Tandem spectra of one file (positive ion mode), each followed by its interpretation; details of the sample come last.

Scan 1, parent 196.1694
<196.1695, 999> C12H22NO+ (precursor), <174.0701, 17>, <95.0855, 95> C7H11+, <84.0444, 25> C4H6NO+, <81.0697, 95> C6H9+
<79.0541, 28> C6H7+, <70.0654, 24> C4H8N+, <69.0700, 73> C5H9+, <67.0543, 148> C5H7+, <57.0700, 23> C4H9+
<56.9648, 15>, <55.0545, 190> C4H7+, <55.0183, 26> C3H3O+, <53.0025, 17> C3HO+
Identity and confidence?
Likely formula C12H21NO ([M+H]+, ion C12H22NO+). Estimated probability 0.74. RT 8.2 min.
Candidates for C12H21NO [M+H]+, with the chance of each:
  16% 5-[(E)-oct-1-enyl]pyrrolidin-2-one, CCCCCCC=CC1CCC(=O)N1
  84% not listed

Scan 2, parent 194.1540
<194.1537, 999> C12H20NO+ (precursor), <133.1289, 36>, <107.0489, 38> C7H7O+ (C5H13N lost), <98.0604, 48> C5H8NO+ (C7H12 lost), <95.0850, 31> C7H11+ (C5H9NO lost)
<84.0807, 37> C5H10N+, <81.0697, 48> C6H9+, <72.8838, 28>, <70.0653, 74> C4H8N+, <67.0545, 64> C5H7+
<56.9650, 58>, <55.0546, 50> C4H7+, <51.0234, 61> C4H3+, <50.0154, 104> C4H2+•
Identity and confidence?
The ion is C12H20NO+. Estimated probability 0.97. RT 8.2 min.

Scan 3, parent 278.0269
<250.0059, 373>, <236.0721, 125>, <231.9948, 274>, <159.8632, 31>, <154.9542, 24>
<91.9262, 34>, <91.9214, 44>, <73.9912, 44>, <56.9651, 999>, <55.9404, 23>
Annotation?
No confident match or formula. RT 8.3 min.

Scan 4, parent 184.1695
<184.1696, 999> C11H22NO+ (precursor), <137.9711, 26>, <91.9216, 21>, <84.9600, 33>, <83.0856, 42> C6H11+
<81.0701, 21> C6H9+, <72.9371, 25>, <69.0699, 140> C5H9+, <57.9351, 34>, <57.0702, 118> C4H9+
<56.9651, 105>, <55.9346, 36>, <55.0546, 254> C4H7+, <53.0025, 81> C3HO+
Which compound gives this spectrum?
The ion is C11H22NO+. Estimated probability 0.98. RT 8.3 min.

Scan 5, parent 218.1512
<218.1515, 481> C12H21NNaO+ (precursor), <161.0259, 90>, <143.9996, 200>, <141.0006, 273>, <105.0446, 193>
<96.0524, 437>, <95.0491, 976> C6H7O+, <56.9651, 194>, <54.0423, 216>, <53.0390, 611> C4H5+
<52.0266, 311>, <51.0233, 999> C4H3+, <51.0189, 201>, <50.0155, 622> C4H2+•
What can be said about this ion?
The ion is C12H21NNaO+. This ion alone may not settle the call. Estimated probability 0.92. RT 8.4 min.

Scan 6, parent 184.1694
<184.1696, 999> C11H22NO+ (precursor), <137.9705, 54>, <101.9497, 34>, <84.9597, 46>, <83.0856, 44> C6H11+
<81.0700, 33> C6H9+, <79.0541, 48> C6H7+, <72.9373, 30>, <69.0699, 192> C5H9+, <57.0702, 151> C4H9+
<56.9651, 274>, <55.9347, 104>, <55.0546, 346> C4H7+, <53.0027, 42> C3HO+
What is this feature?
The ion is C11H22NO+. Estimated probability 0.98. RT 7.9 min.

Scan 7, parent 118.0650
<118.0651, 845> C8H8N+ (precursor), <105.0449, 184>, <96.0525, 50>, <95.0491, 886>, <77.0384, 180> C6H5+ (C2H3N lost)
<72.0808, 60>, <65.0024, 132>, <59.0732, 104>, <58.0654, 398>, <56.9651, 41>
<53.0390, 519> C4H5+ (C4H3N lost), <53.0025, 61>, <51.0233, 999> C4H3+ (C4H5N lost), <50.0155, 549> C4H2+•
Which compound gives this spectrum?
The ion is C8H8N+. Estimated probability 0.99. RT 8.1 min.

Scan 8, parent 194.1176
<194.1172, 320> C11H16NO2+ (precursor), <148.1121, 963> C10H14N+ (CH2O2 lost), <121.0885, 999> C8H11N+•, <120.0805, 75> C8H10N+ (C3H6O2 lost), <106.0649, 114> C7H8N+ (C4H8O2 lost)
<95.0492, 135> C6H7O+ (C5H9NO lost), <91.9238, 155>, <81.0700, 126> C6H9+, <79.0544, 127> C6H7+, <67.0545, 111> C5H7+
<56.9651, 146>, <55.0546, 101> C4H7+, <51.0233, 530> C4H3+, <50.0155, 127> C4H2+•
Annotation?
Likely formula C11H15NO2 ([M+H]+, ion C11H16NO2+). Likely class: Carboxylic acids and derivatives. Estimated probability 0.99. RT 8.0 min.

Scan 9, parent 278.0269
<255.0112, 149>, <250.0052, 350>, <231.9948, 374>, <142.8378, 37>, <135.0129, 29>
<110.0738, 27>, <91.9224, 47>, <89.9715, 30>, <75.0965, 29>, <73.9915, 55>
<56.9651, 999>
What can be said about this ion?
Unassigned. RT 7.9 min.

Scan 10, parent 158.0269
<141.0003, 197>, <125.0026, 112>, <106.9923, 35>, <105.0447, 156>, <97.0076, 148>
<96.0526, 36>, <95.0491, 999> C6H7O+ (HNOS lost), <77.0385, 137> C6H5+ (H3NO2S lost), <65.0023, 40> C4HO+ (C2H7NOS lost), <55.9347, 32>
<53.0390, 552> C4H5+, <53.0025, 27>, <51.0233, 466> C4H3+, <50.0155, 532> C4H2+•
What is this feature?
Level 3: C6H7NO2S | [M+H]+ | Benzenesulfonamide or isomer | NS(=O)(=O)c1ccccc1. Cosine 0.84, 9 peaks. RT 8.0 min.

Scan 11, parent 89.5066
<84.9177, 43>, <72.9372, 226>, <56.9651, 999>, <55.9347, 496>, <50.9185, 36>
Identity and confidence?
Unassigned. RT 7.9 min.

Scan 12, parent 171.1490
<171.1491, 516> C9H19N2O+ (precursor), <103.0593, 67>, <91.9246, 81>, <89.0711, 344> C3H9N2O+ (C6H10 lost), <83.0856, 244> C6H11+ (C3H8N2O lost)
<72.0444, 783> C3H6NO+ (C6H13N lost), <71.9293, 89>, <69.0700, 349> C5H9+, <56.9650, 131>, <55.9347, 95>
<55.0545, 999> C4H7+, <53.0391, 49> C4H5+
Which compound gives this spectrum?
Likely formula C9H18N2O ([M+H]+, ion C9H19N2O+). Estimated probability 0.97. RT 7.8 min.
Candidates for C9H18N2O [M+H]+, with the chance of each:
  40% 3-Cyclohexyl-1,1-dimethylurea, CN(C)C(=O)NC1CCCCC1
  60% not listed

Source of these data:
Organism: Homo sapiens
MS platform: Q Exactive
Study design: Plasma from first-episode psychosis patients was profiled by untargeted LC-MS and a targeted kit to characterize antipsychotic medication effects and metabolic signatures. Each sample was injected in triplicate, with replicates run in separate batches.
Clinical group: first episode psychosis
Material: plasma
Data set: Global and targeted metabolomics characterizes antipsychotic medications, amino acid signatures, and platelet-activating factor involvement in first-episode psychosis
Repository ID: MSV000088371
